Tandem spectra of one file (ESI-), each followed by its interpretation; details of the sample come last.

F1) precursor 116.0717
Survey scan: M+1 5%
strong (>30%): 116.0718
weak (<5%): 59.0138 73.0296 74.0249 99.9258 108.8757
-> The ion is C5H10NO2-. Confidence 1.00. Observed at 0.2 min. CE 40.
Peak formulas, by exact mass: 59.0138: C2H3O2- | 73.0296: C3H5O2- | 74.0249: C2H4NO2- | 116.0718: C5H10NO2- (precursor)

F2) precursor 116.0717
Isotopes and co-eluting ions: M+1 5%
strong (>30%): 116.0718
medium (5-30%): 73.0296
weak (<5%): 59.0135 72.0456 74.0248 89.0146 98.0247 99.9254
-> The ion is C5H10NO2-. Likely class: Carboxylic acids and derivatives. Confidence 1.00. Observed at 1.1 min. CE 40.
Peak formulas, by exact mass: 59.0135: C2H3O2- | 72.0456: C3H6NO- | 73.0296: C3H5O2- | 74.0248: C2H4NO2- | 116.0718: C5H10NO2- (precursor)

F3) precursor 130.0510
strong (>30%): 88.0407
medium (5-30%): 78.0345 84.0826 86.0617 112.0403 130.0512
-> The ion is C5H8NO3-. Likely class: Carboxylic acids and derivatives. Confidence 0.99. Observed at 1.2 min. CE 40.
Peak formulas, by exact mass: 86.0617: C4H8NO- | 88.0407: C3H6NO2- | 112.0403: C5H6NO2- | 130.0512: C5H8NO3- (precursor)

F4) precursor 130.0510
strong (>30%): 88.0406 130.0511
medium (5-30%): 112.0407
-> The ion is C5H8NO3-. Likely class: Carboxylic acids and derivatives. Confidence 0.99. Observed at 1.5 min. CE 40.
Peak formulas, by exact mass: 88.0406: C3H6NO2- | 112.0407: C5H6NO2- | 130.0511: C5H8NO3- (precursor)

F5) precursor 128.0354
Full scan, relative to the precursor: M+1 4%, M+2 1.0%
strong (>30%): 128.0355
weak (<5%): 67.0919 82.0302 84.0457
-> The ion is C5H6NO3-. Confidence 0.92. Observed at 2.0 min. CE 40.
Peak formulas, by exact mass: 82.0302: C4H4NO- | 84.0457: C4H6NO- | 128.0355: C5H6NO3- (precursor)

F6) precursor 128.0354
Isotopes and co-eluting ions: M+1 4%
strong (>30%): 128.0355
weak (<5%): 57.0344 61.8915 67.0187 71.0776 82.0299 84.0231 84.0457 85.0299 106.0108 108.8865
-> The ion is C5H6NO3-. Confidence 1.00. Observed at 5.2 min. CE 40.
Peak formulas, by exact mass: 57.0344: C3H5O- | 67.0187: C4H3O- | 82.0299: C4H4NO- | 84.0457: C4H6NO- | 85.0299: C4H5O2- | 128.0355: C5H6NO3- (precursor)

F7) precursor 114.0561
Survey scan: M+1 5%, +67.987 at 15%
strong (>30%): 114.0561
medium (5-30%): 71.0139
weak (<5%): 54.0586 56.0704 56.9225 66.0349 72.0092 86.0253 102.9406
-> Ion C5H8NO2-, likely [M-H]- of C5H9NO2; structure open. Likely class: Carboxylic acids and derivatives. Confidence 0.93. Observed at 5.2 min. CE 40.
Possible structures for C5H9NO2 [M-H]- (probability): 0.24 Proline, O=C(O)C1CCCN1 | 0.10 4-methylazetidine-2-carboxylic acid, CC1CC(C(=O)O)N1 | 0.08 3-aminocyclobutane-1-carboxylic acid, NC1CC(C(=O)O)C1 | 0.03 Allylglycine, C=CCC(N)C(=O)O | 0.55 none of these
Peak formulas, by exact mass: 66.0349: C4H4N- | 71.0139: C3H3O2- | 72.0092: C2H2NO2- | 86.0253: C3H4NO2- | 114.0561: C5H8NO2- (precursor)

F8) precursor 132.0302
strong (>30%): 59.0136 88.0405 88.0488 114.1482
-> Ion C4H6NO4-, likely [M-H]- of C4H7NO4; structure open. Confidence 0.98. Observed at 7.3 min. CE 40.
Possible structures for C4H7NO4 [M-H]- (probability): 0.37 Iminodiacetic acid, O=C(O)CNCC(=O)O | 0.15 Aspartic acid, NC(CC(=O)O)C(=O)O | 0.05 4-amino-2-hydroxy-3-oxobutanoic acid, NCC(=O)C(O)C(=O)O | 0.43 none of these
Peak formulas, by exact mass: 59.0136: C2H3O2- | 88.0405: C3H6NO2-

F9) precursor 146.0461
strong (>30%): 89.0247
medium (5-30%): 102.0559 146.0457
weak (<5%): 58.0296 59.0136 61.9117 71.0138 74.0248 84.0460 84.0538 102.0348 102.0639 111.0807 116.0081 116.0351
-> Ion C5H8NO4-, likely [M-H]- of C5H9NO4; structure open. Likely class: Carboxylic acids and derivatives. Confidence 0.99. Observed at 7.4 min. CE 40.
Peak formulas, by exact mass: 58.0296: C2H4NO- | 59.0136: C2H3O2- | 74.0248: C2H4NO2- | 89.0247: C3H5O3- | 102.0559: C4H8NO2- | 146.0457: C5H8NO4- (precursor)

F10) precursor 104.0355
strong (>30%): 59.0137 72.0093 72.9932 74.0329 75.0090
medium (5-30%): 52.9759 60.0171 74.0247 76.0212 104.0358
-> Ion C3H6NO3-, likely [M-H]- of C3H7NO3; structure open. Confidence 0.98. Observed at 8.1 min. CE 40.
Peak formulas, by exact mass: 59.0137: C2H3O2- | 72.0093: C2H2NO2- | 72.9932: C2HO3- | 74.0247: C2H4NO2- | 75.0090: C2H3O3- | 104.0358: C3H6NO3- (precursor)

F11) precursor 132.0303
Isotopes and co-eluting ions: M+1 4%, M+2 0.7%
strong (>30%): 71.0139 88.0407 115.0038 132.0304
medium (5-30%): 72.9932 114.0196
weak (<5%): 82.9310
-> Best structure, with high confidence: Aspartic acid, NC(CC(=O)O)C(=O)O (C4H7NO4, [M-H]-). Likely class: Carboxylic acids and derivatives. Confidence 0.95. Observed at 8.9 min. CE 40.
Possible structures for C4H7NO4 [M-H]- (probability): 0.95 Aspartic acid, NC(CC(=O)O)C(=O)O | 0.05 none of these
Peak formulas, by exact mass: 71.0139: C3H3O2- | 72.9932: C2HO3- | 88.0407: C3H6NO2- | 114.0196: C4H4NO3- | 115.0038: C4H3O4- | 132.0304: C4H6NO4- (precursor)

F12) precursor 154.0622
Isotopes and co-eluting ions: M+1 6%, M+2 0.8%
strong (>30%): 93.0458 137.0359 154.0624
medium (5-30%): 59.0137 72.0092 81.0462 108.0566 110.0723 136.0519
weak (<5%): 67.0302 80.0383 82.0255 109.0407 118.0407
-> histidine, C6H9N3O2, [M-H]-, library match (level 2). SMILES NC(Cc1cnc[nH]1)C(=O)O No standard was run, so an isomer is possible. Belongs to Organic acids and derivatives > Carboxylic acids and derivatives. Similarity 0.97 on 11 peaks. Observed at 9.1 min. CE 40.
Peak formulas, by exact mass: 67.0302: C3H3N2- | 72.0092: C2H2NO2- | 81.0462: C4H5N2- | 93.0458: C5H5N2- | 108.0566: C5H6N3- | 109.0407: C5H5N2O- | 110.0723: C5H8N3- | 118.0407: C6H4N3- | 136.0519: C6H6N3O- | 137.0359: C6H5N2O2- | 154.0624: C6H8N3O2- (precursor)

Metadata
Organism or sample type: Mus musculus
MS platform: Thermo Q Exactive Orbitrap
Genotype: control (Arg1fl/fl)
Material: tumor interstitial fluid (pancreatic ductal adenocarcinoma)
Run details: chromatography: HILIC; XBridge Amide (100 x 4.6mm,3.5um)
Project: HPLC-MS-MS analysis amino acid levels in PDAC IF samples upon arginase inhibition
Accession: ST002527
